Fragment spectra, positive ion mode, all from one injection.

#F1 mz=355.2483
79.054(27)
81.070(50) [C6H9+]
87.044(207) [C4H7O2+]
89.060(159)
91.054(37)
93.070(183) [C7H9+]
95.049(38)
99.044(28)
105.070(67) [C8H9+]
107.070(35)
107.086(62) [C8H11+]
109.065(68) [C7H9O+]
109.101(29)
111.081(25)
119.086(25)
131.086(39)
133.101(237) [C10H13+]
137.060(38)
145.122(40) [C8H17O2+]
147.117(84) [C11H15+]
149.096(99) [C10H13O+]
151.112(999) [C10H15O+]
163.133(38)
165.128(25)
175.112(95) [C12H15O+]
193.123(658) [C12H17O2+]
237.149(919) [C14H21O3+]
355.246(28) [C20H35O5+ (precursor)]
ID: Composition C20H35O5+; not identified further. RT = 10.2 min

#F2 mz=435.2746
81.070(143) [C6H9+]
91.054(109) [C7H7+]
93.070(165) [C7H9+]
95.049(78) [C6H7O+]
95.086(118) [C7H11+]
105.070(191) [C8H9+]
107.086(158) [C8H11+]
109.065(139) [C7H9O+]
109.101(94) [C8H13+]
119.086(132) [C9H11+]
121.101(135) [C9H13+]
123.081(81) [C8H11O+]
131.086(177) [C10H11+]
133.101(789) [C10H13+]
139.076(86) [C8H11O2+]
145.101(98) [C11H13+]
147.117(617) [C11H15+]
149.096(147) [C10H13O+]
151.076(120) [C9H11O2+]
151.112(999) [C10H15O+]
165.128(93) [C11H17O+]
169.086(123) [C9H13O3+]
175.112(218) [C12H15O+]
193.123(227) [C12H17O2+]
207.138(373) [C13H19O2+]
211.133(85) [C12H19O3+]
225.149(705) [C13H21O3+]
231.135(84)
ID: Composition C25H39O6+; not identified further. Class: Fatty Acyls. RT = 10.2 min

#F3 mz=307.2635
81.070(770) [C6H9+]
83.086(595) [C6H11+]
93.070(308) [C7H9+]
95.086(999) [C7H11+]
97.101(423) [C7H13+]
105.070(194) [C8H9+]
107.086(501) [C8H11+]
109.065(201) [C7H9O+]
109.101(862) [C8H13+]
111.117(210) [C8H15+]
119.086(227) [C9H11+]
121.101(446) [C9H13+]
123.117(533) [C9H15+]
133.101(233) [C10H13+]
135.117(478) [C10H15+]
137.133(285) [C10H17+]
145.101(244) [C11H13+]
149.133(397) [C11H17+]
159.117(231) [C12H15+]
163.112(230) [C11H15O+]
163.148(251) [C12H19+]
173.133(191)
177.164(192) [C13H21+]
207.211(295) [C15H27+]
215.143(192)
243.139(216)
261.258(340) [C19H33+]
289.253(256) [C20H33O+]
ID: Ion C20H35O2+, likely [M+H]+ of C20H34O2; structure open. RT = 10.3 min

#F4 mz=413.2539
81.070(157) [C6H9+]
83.049(162) [C5H7O+]
85.065(137) [C5H9O+]
91.054(214) [C7H7+]
93.070(294) [C7H9+]
95.049(230) [C6H7O+]
95.086(285) [C7H11+]
97.065(147) [C6H9O+]
105.070(213) [C8H9+]
111.081(342) [C7H11O+]
113.060(910) [C6H9O2+]
115.076(295) [C6H11O2+]
119.086(196) [C9H11+]
123.081(263) [C8H11O+]
125.096(281) [C8H13O+]
131.086(274) [C10H11+]
133.101(721) [C10H13+]
139.076(999) [C8H11O2+]
143.086(136) [C11H11+]
145.086(241) [C7H13O3+]
145.101(181) [C11H13+]
147.117(639) [C11H15+]
151.112(739) [C10H15O+]
153.091(215) [C9H13O2+]
175.112(258) [C12H15O+]
193.122(187) [C12H17O2+]
207.138(300) [C13H19O2+]
225.149(492) [C13H21O3+]
ID: Tentative composition C22H37O7+. RT = 10.3 min

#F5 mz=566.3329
81.070(43) [C6H9+]
91.054(62) [C7H7+]
93.070(108) [C7H9+]
97.029(999) [C5H5O2+]
105.070(81) [C8H9+]
107.086(53) [C8H11+]
109.065(63) [C7H9O+]
119.086(56) [C9H11+]
123.081(42) [C8H11O+]
131.086(104) [C10H11+]
133.101(570) [C10H13+]
147.081(63) [C10H11O+]
147.117(225) [C11H15+]
149.096(106) [C10H13O+]
151.076(82) [C9H11O2+]
151.112(646) [C10H15O+]
155.071(114) [C8H11O3+]
165.128(61) [C11H17O+]
175.112(162) [C12H15O+]
193.123(775) [C12H17O2+]
211.113(43) [C15H15O+]
211.133(540) [C12H19O3+]
225.148(84) [C13H21O3+]
229.123(66) [C15H17O2+]
247.133(45) [C15H19O3+]
289.144(76) [C17H21O4+]
307.154(95) [C17H23O5+]
325.165(144) [C17H25O6+]
ID: Ion C30H48NO9+, likely [M+NH4]+ of C30H44O9; structure open. RT = 10.3 min

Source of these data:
Source given for the study: Ocean Environmental Samples
Acquired on: Q Exactive
Study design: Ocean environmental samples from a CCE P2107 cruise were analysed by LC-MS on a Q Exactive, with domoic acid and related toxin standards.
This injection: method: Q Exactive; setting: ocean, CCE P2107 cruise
Data set: 220420 CCEP2107JA EnvMetabOrbi
